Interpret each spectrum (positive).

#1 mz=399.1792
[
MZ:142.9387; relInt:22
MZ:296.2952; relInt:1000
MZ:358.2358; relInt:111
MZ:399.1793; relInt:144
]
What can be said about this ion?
Unknown. Observed at 612 s.

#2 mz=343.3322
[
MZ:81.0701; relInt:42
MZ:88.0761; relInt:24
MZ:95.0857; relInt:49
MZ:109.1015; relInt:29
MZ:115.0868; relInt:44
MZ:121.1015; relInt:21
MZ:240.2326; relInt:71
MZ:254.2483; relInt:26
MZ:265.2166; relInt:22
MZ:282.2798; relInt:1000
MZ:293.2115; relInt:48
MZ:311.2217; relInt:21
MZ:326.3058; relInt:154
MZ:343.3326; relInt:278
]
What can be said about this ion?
Likely formula C20H42N2O2 ([M+H]+, ion C20H43N2O2+). Observed at 612 s.
Peaks: 343.3326 = precursor | 326.3058 = C20H40NO2+ loss of NH3 | 282.2798 = C18H36NO+ loss of C2H7NO | 240.2326 = C15H30NO+ | 115.0868 = C5H11N2O+ | 95.0857 = C7H11+ | 81.0701 = C6H9+

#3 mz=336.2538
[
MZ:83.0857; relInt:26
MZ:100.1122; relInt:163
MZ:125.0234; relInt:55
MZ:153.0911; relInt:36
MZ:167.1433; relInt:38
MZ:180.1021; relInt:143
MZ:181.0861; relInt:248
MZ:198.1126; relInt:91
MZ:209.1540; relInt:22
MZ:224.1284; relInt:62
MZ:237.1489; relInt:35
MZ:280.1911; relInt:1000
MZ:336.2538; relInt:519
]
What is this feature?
Likely formula C20H33NO3 ([M+H]+, ion C20H34NO3+). Observed at 613 s.
Peaks: 336.2538 = precursor | 280.1911 = C16H26NO3+ loss of C4H8 | 224.1284 = C12H18NO3+ | 198.1126 = C10H16NO3+ | 181.0861 = C10H13O3+ | 180.1021 = C10H14NO2+ | 125.0234 = C6H5O3+ | 100.1122 = C6H14N+

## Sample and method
Acquired on: Q Exactive
Sample: method: C18 reverse phase, Q Exactive, positive ESI; run type: blank
Project: Lab ETNP 2017 and 2018
Keywords: DOM, marine metabolomes
MassIVE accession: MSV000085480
